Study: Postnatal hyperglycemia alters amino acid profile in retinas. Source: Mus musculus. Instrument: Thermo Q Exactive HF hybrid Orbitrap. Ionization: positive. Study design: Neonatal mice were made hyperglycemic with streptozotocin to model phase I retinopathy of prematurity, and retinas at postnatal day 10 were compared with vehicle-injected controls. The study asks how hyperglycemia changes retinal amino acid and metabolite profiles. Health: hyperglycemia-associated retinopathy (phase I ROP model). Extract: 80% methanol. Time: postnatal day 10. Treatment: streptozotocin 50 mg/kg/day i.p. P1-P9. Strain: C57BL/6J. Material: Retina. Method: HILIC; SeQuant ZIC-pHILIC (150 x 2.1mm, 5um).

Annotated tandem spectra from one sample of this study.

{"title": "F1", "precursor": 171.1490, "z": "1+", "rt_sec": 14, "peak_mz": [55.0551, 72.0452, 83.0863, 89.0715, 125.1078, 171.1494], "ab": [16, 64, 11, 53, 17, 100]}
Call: Ion C9H19N2O+, likely [M+H]+ of C9H18N2O; structure open.
Peak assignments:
- 171.1494 precursor
- 125.1078 C7H13N2+
- 89.0715 C3H9N2O+
- 83.0863 C6H11+
- 72.0452 C3H6NO+
- 55.0551 C4H7+
Chance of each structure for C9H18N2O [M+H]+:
- 3-Cyclohexyl-1,1-dimethylurea, CN(C)C(=O)NC1CCCCC1, p=0.35
- none of these, p=0.65

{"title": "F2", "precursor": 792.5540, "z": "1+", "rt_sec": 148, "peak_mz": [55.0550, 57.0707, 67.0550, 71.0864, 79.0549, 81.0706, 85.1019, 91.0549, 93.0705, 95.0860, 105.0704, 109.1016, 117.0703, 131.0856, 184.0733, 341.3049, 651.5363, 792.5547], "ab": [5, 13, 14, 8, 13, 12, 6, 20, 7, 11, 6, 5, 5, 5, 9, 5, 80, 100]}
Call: Ion formula C45H79NO8P+; adduct and structure open. Likely class: Glycerophospholipids.
Peak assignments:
- 792.5547 precursor
- 651.5363 C43H71O4+
- 341.3049 C21H41O3+
- 184.0733 C5H15NO4P+
- 131.0856 C10H11+
- 117.0703 C9H9+
- 109.1016 C8H13+
- 105.0704 C8H9+
- 95.0860 C7H11+
- 93.0705 C7H9+
- 91.0549 C7H7+
- 85.1019 C6H13+
- 81.0706 C6H9+
- 79.0549 C6H7+
- 71.0864 C5H11+
- 67.0550 C5H7+
- 57.0707 C4H9+
- 55.0550 C4H7+

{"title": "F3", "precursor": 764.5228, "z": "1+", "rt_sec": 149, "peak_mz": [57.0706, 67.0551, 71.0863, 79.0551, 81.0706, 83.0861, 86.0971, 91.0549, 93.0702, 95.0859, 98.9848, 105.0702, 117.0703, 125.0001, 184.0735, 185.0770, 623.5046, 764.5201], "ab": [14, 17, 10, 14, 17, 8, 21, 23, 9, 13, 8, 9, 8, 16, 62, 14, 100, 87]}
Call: Ion formula C43H75NO8P+; adduct and structure open.
Peak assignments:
- 764.5201 precursor
- 623.5046 C41H67O4+
- 184.0735 C5H15NO4P+
- 125.0001 C2H6O4P+
- 117.0703 C9H9+
- 105.0702 C8H9+
- 98.9848 H4O4P+
- 95.0859 C7H11+
- 93.0702 C7H9+
- 91.0549 C7H7+
- 86.0971 C5H12N+
- 83.0861 C6H11+
- 81.0706 C6H9+
- 79.0551 C6H7+
- 71.0863 C5H11+
- 67.0551 C5H7+
- 57.0706 C4H9+

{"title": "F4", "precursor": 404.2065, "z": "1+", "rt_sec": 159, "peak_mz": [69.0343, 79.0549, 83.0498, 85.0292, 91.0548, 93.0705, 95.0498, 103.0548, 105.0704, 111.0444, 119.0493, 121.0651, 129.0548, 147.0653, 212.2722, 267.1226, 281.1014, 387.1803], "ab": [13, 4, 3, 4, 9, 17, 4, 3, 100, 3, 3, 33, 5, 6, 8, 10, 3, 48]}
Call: Ion C22H30NO6+, likely [M+NH4]+ of C22H26O6; structure open.
Peak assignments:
- 387.1803 C22H27O6+
- 267.1226 C14H19O5+
- 147.0653 C6H11O4+
- 129.0548 C6H9O3+
- 121.0651 C8H9O+
- 105.0704 C8H9+
- 93.0705 C7H9+
- 91.0548 C7H7+
- 79.0549 C6H7+
- 69.0343 C4H5O+
Chance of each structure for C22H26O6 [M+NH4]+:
- Cc1ccc(C2OC3COC(c4ccc(C)cc4)OC3C(C(O)CO)O2)cc1, p=0.47
- Cc1cccc(C2OC3COC(c4cccc(C)c4)OC3C(C(O)CO)O2)c1, p=0.06
- Cc1ccccc1C1OC2COC(c3ccccc3C)OC2C(C(O)CO)O1, p=0.05
- Cc1ccc(C2OCC(C3OC(c4ccc(C)cc4)OC3C(O)CO)O2)cc1, p=0.04
- none of these, p=0.38

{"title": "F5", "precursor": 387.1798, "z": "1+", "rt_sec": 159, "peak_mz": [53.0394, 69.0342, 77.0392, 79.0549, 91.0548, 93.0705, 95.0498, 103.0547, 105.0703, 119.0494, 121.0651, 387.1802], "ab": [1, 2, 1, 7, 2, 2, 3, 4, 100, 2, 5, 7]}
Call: Ion formula C22H27O6+; adduct and structure open.
Peak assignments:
- 387.1802 precursor
- 121.0651 C8H9O+
- 105.0703 C8H9+
- 103.0547 C8H7+
- 79.0549 C6H7+

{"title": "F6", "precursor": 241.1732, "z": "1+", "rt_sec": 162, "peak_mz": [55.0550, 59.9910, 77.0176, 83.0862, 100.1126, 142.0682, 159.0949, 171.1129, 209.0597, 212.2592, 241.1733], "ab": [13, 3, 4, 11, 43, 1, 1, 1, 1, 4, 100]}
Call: [M+H]+ of C13H24N2S: N,N'-Dicyclohexylthiourea, S=C(NC1CCCCC1)NC1CCCCC1.
Peak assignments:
- 241.1733 precursor
- 100.1126 C6H14N+ (*NC1CCCCC1)
- 83.0862 C6H11+ (*C1CCCCC1)
- 59.9910 CH2NS+
- 55.0550 C4H7+
Chance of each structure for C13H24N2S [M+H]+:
- N,N'-Dicyclohexylthiourea, S=C(NC1CCCCC1)NC1CCCCC1, p=0.92
- none of these, p=0.08

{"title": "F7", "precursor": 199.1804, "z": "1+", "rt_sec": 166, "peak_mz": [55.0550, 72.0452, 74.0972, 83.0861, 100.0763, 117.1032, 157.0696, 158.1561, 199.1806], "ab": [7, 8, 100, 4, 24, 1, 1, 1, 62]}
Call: Ion C11H23N2O+, likely [M+H]+ of C11H22N2O; structure open.
Peak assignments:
- 199.1806 precursor
- 100.0763 C5H10NO+
- 74.0972 C4H12N+
- 72.0452 C3H6NO+
- 55.0550 C4H7+
Chance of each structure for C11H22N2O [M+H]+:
- 3-cyclohexyl-1,1-diethylurea, CCN(CC)C(=O)NC1CCCCC1, p=0.20
- none of these, p=0.80

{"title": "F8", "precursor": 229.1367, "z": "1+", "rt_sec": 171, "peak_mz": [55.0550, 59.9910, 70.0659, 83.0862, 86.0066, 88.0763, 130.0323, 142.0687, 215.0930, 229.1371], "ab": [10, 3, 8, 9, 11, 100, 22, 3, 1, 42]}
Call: Ion formula C11H21N2OS+; adduct and structure open.
Peak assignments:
- 229.1371 precursor
- 130.0323 C5H8NOS+
- 88.0763 C4H10NO+
- 86.0066 C3H4NS+
- 83.0862 C6H11+
- 70.0659 C4H8N+
- 55.0550 C4H7+

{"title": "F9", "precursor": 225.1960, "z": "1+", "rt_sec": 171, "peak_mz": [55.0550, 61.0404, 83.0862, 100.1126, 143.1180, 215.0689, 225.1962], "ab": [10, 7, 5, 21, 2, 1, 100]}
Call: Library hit: Dicyclohexylurea; C13H24N2O; [M+H]+; O=C(NC1CCCCC1)NC1CCCCC1.
Peak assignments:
- 225.1962 precursor
- 143.1180 C7H15N2O+ (*NC(=O)NC1CCCCC1)
- 100.1126 C6H14N+ (*NC1CCCCC1)
- 83.0862 C6H11+ (*C1CCCCC1)
- 55.0550 C4H7+

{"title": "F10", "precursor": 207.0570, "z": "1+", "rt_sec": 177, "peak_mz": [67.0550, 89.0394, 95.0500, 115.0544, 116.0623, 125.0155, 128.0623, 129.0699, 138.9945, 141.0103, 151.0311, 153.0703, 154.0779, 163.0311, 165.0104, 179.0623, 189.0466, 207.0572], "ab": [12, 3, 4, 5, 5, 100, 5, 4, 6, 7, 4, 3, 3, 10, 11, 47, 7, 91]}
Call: Ion formula C12H12ClO+; adduct and structure open.
Peak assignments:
- 207.0572 precursor
- 189.0466 C12H10Cl+
- 179.0623 C11H12Cl+
- 165.0104 C9H6ClO+
- 163.0311 C10H8Cl+
- 141.0103 C7H6ClO+
- 138.9945 C7H4ClO+
- 129.0699 C10H9+
- 125.0155 C7H6Cl+
- 115.0544 C9H7+
- 67.0550 C5H7+

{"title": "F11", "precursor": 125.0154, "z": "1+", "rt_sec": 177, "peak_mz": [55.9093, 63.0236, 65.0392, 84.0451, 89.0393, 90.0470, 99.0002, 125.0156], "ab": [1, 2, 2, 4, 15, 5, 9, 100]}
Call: Ion formula C7H6Cl+; adduct and structure open.
Peak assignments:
- 125.0156 precursor
- 99.0002 C5H4Cl+
- 90.0470 C7H6+•
- 89.0393 C7H5+
- 65.0392 C5H5+
- 63.0236 C5H3+

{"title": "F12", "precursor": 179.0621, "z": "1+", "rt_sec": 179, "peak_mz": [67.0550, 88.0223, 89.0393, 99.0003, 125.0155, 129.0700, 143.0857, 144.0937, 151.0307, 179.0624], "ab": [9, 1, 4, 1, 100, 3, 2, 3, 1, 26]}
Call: Ion formula C11H12Cl+; adduct and structure open. Likely class: Benzene and substituted derivatives.
Peak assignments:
- 179.0624 precursor
- 125.0155 C7H6Cl+
- 67.0550 C5H7+

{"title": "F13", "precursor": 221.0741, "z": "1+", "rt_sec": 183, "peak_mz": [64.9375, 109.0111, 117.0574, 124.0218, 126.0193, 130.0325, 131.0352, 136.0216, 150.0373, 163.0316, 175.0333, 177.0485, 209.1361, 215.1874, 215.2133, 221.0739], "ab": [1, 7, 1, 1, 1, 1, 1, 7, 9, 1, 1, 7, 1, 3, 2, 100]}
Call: Level 3: C11H12N2OS | [M+H]+ | 2-(4-Morpholinyl)benzothiazole or isomer | c1ccc2sc(N3CCOCC3)nc2c1.
Peak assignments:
- 221.0739 precursor
- 177.0485 C9H9N2S+
- 175.0333 C9H7N2S+
- 150.0373 C8H8NS+
- 136.0216 C7H6NS+
- 124.0218 C6H6NS+
- 117.0574 C8H7N+•
- 109.0111 C6H5S+

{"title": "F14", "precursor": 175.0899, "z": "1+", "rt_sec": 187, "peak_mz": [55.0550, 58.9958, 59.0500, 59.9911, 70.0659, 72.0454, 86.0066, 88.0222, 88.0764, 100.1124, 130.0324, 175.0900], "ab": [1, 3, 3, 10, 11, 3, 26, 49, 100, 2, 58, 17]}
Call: Ion C7H15N2OS+, likely [M+H]+ of C7H14N2OS; structure open. Likely class: Oxazinanes.
Peak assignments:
- 175.0900 precursor
- 130.0324 C5H8NOS+
- 88.0764 C4H10NO+
- 88.0222 C3H6NS+
- 86.0066 C3H4NS+
- 70.0659 C4H8N+
- 59.9911 CH2NS+
Chance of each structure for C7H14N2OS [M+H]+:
- N-ethylmorpholine-4-carbothioamide, CCNC(=S)N1CCOCC1, p=0.45
- N,N-dimethylmorpholine-4-carbothioamide, CN(C)C(=S)N1CCOCC1, p=0.16
- none of these, p=0.39

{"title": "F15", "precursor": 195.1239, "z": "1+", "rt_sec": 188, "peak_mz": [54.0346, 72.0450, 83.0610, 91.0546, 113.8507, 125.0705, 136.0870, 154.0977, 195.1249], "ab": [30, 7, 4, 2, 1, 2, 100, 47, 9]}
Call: Ion formula C9H15N4O+; adduct and structure open.
Peak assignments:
- 195.1249 precursor
- 154.0977 C7H12N3O+
- 136.0870 C7H10N3+
- 72.0450 C3H6NO+
- 54.0346 C3H4N+

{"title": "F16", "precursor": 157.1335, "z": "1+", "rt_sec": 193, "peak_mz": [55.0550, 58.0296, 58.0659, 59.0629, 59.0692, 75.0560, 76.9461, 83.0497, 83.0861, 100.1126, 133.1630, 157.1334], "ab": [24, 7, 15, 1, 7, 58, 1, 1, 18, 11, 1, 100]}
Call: Ion C8H17N2O+, likely [M+H]+ of C8H16N2O; structure open.
Peak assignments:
- 157.1334 precursor
- 100.1126 C6H14N+
- 83.0861 C6H11+
- 75.0560 C2H7N2O+
- 58.0659 C3H8N+
- 58.0296 C2H4NO+
- 55.0550 C4H7+
Chance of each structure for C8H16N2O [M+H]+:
- 1-cyclohexyl-3-methylurea, CNC(=O)NC1CCCCC1, p=0.36
- none of these, p=0.64

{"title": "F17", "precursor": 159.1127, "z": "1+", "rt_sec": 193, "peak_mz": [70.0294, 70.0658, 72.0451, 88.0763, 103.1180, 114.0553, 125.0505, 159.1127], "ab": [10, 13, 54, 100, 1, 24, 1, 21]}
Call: Ion C7H15N2O2+, likely [M+H]+ of C7H14N2O2; structure open.
Peak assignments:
- 159.1127 precursor
- 114.0553 C5H8NO2+
- 88.0763 C4H10NO+
- 72.0451 C3H6NO+
- 70.0658 C4H8N+
- 70.0294 C3H4NO+
Chance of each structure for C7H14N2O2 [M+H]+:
- N-ethylmorpholine-4-carboxamide, CCNC(=O)N1CCOCC1, p=0.35
- none of these, p=0.65

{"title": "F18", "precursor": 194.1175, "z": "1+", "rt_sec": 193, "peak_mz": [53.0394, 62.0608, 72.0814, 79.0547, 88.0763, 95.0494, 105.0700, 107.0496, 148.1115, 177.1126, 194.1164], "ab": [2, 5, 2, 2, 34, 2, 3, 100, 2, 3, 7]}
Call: Ion C11H16NO2+, likely [M+H]+ of C11H15NO2; structure open.
Peak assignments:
- 194.1164 precursor
- 107.0496 C7H7O+
- 88.0763 C4H10NO+
- 62.0608 C2H8NO+
Chance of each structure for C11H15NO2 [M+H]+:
- 2-(morpholin-4-ylmethyl)phenol, Oc1ccccc1CN1CCOCC1, p=0.14
- none of these, p=0.86

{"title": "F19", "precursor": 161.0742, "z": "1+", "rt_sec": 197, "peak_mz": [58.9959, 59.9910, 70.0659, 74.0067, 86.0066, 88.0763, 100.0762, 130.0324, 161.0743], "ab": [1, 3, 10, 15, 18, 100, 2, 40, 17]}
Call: Ion formula C6H13N2OS+; adduct and structure open.
Peak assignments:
- 161.0743 precursor
- 130.0324 C5H8NOS+
- 88.0763 C4H10NO+
- 86.0066 C3H4NS+
- 74.0067 C2H4NS+
- 70.0659 C4H8N+

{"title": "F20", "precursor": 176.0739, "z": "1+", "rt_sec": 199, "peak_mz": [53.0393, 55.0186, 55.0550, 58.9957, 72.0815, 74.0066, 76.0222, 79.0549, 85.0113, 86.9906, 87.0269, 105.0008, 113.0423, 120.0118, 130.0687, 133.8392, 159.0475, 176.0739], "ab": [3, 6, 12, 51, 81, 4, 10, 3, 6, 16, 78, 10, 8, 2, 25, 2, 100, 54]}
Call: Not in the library, but it fragments like S-allyl-L-cysteine (C=CCSCC(N)C(=O)O) offset by +14.0157 = +CH2. Likely C7H13NO2S, observed as [M+H]+. The scaffold is a hypothesis.
Peak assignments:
- 176.0739 precursor
- 159.0475 C7H11O2S+
- 130.0687 C6H12NS+
- 120.0118 C3H6NO2S+
- 113.0423 C6H9S+
- 87.0269 C4H7S+
- 86.9906 C3H3OS+
- 79.0549 C6H7+
- 74.0066 C2H4NS+
- 58.9957 C2H3S+
- 55.0550 C4H7+

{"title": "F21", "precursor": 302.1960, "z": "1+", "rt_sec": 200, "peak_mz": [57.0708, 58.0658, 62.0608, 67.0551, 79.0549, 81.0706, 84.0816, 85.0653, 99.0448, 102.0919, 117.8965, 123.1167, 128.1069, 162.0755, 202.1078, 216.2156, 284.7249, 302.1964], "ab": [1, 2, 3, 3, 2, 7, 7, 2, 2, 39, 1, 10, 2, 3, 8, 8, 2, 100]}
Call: Ion C15H28NO5+, likely [M+H]+ of C15H27NO5; structure open.
Peak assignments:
- 302.1964 precursor
- 202.1078 C9H16NO4+
- 162.0755 C6H12NO4+
- 128.1069 C7H14NO+
- 123.1167 C9H15+
- 102.0919 C5H12NO+
- 99.0448 C5H7O2+
- 85.0653 C5H9O+
- 84.0816 C5H10N+
- 81.0706 C6H9+
- 79.0549 C6H7+
- 67.0551 C5H7+
- 62.0608 C2H8NO+
- 58.0658 C3H8N+
Chance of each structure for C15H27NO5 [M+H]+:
- CC1(C)CC(O)CC(C)(C)N1CCOC(=O)CCC(=O)O, p=0.30
- CC1(C)CC(OC(=O)CCC(=O)O)CC(C)(C)N1CCO, p=0.30
- none of these, p=0.40

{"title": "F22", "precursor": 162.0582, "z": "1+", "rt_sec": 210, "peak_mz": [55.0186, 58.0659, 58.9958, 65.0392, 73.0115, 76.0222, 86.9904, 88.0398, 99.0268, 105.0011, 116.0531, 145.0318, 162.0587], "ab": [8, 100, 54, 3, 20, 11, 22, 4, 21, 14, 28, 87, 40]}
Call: Ion C6H12NO2S+, likely [M+H]+ of C6H11NO2S; structure open.
Peak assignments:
- 162.0587 precursor
- 145.0318 C6H9O2S+
- 116.0531 C5H10NS+
- 105.0011 C3H5O2S+
- 99.0268 C5H7S+
- 88.0398 C3H6NO2+
- 86.9904 C3H3OS+
- 76.0222 C2H6NS+
- 73.0115 C3H5S+
- 58.9958 C2H3S+
- 58.0659 C3H8N+
- 55.0186 C3H3O+
Chance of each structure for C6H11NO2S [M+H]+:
- CC1(C)NC(C(=O)O)CS1, p=0.36
- 2-ethyl-1,3-thiazolidine-4-carboxylic acid, CCC1NC(C(=O)O)CS1, p=0.16
- none of these, p=0.48

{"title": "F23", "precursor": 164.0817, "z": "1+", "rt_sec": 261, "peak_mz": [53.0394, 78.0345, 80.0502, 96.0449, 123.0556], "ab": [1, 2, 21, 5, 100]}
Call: Ion formula C8H10N3O+; adduct and structure open. Likely class: Pyridines and derivatives.
Peak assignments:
- 123.0556 C6H7N2O+
- 96.0449 C5H6NO+
- 80.0502 C5H6N+

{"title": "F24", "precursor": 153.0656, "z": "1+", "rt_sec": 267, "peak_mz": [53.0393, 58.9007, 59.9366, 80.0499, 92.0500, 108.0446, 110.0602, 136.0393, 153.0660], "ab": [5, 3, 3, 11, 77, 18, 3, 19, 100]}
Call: C7H8N2O2, [M+H]+: Cn1ccc(=O)c(C(=N)O)c1 or an isomer (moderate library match).
Peak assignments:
- 153.0660 precursor
- 136.0393 C7H6NO2+
- 108.0446 C6H6NO+
- 92.0500 C6H6N+
- 80.0499 C5H6N+
- 53.0393 C4H5+

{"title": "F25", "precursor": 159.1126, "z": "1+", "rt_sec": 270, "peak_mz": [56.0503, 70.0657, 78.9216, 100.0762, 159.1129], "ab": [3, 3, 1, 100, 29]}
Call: Ion C7H15N2O2+, likely [M+H]+ of C7H14N2O2; structure open.
Peak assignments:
- 159.1129 precursor
- 100.0762 C5H10NO+
Chance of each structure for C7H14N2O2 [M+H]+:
- 3-morpholin-4-ylpropanamide, NC(=O)CCN1CCOCC1, p=0.18
- N-methyl-2-morpholin-4-ylacetamide, CNC(=O)CN1CCOCC1, p=0.09
- none of these, p=0.73

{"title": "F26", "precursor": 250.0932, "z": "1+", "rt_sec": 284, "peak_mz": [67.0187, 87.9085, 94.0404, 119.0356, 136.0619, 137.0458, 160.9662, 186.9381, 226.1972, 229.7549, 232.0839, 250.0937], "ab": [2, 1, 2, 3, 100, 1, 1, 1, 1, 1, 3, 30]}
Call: Ion C10H12N5O3+, likely [M+H]+ of C10H11N5O3; structure open.
Peak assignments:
- 250.0937 precursor
- 136.0619 C5H6N5+
Chance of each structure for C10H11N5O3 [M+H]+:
- Nc1ncnc2c1ncn2C1OC(CO)C=C1O, p=0.10
- Nc1ncnc2c1ncn2C1C=C(O)C(CO)O1 (in silico), p=0.06
- Nc1ncnc2c1ncn2C1OC(CO)C2OC21, p=0.03
- none of these, p=0.81

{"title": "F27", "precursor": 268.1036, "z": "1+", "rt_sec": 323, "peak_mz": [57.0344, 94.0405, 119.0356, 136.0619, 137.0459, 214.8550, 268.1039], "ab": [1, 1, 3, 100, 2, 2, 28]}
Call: [M+H]+ of Adenosine (C10H13N5O4); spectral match. Nc1ncnc2c1ncn2C1OC(CO)C(O)C1O.
Peak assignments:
- 268.1039 precursor
- 137.0459 C5H5N4O+
- 136.0619 C5H6N5+ protonated adenine
- 119.0356 C5H3N4+
- 94.0405 C4H4N3+
- 57.0344 C3H5O+

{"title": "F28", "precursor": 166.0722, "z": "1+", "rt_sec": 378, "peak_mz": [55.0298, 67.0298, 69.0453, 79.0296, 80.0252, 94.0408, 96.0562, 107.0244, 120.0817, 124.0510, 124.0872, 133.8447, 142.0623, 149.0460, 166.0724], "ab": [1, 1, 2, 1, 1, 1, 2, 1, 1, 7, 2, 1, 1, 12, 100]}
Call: Neutral formula C6H7N5O ([M+H]+); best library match 7-MeG, SMILES Cn1cnc2[nH]c(=N)nc(O)c21.
Peak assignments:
- 166.0724 precursor
- 149.0460 C6H5N4O+
- 124.0510 C5H6N3O+
- 107.0244 C5H3N2O+
- 96.0562 C4H6N3+
- 94.0408 C4H4N3+
- 79.0296 C4H3N2+
- 69.0453 C3H5N2+
- 67.0298 C3H3N2+
- 55.0298 C2H3N2+

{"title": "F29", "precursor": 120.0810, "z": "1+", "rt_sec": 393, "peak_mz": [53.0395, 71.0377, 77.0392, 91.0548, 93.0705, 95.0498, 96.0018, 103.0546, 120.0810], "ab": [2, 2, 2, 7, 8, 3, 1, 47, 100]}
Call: Ion formula C8H10N+; adduct and structure open.
Peak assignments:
- 120.0810 precursor
- 103.0546 C8H7+
- 93.0705 C7H9+
- 91.0548 C7H7+
- 77.0392 C6H5+
- 53.0395 C4H5+
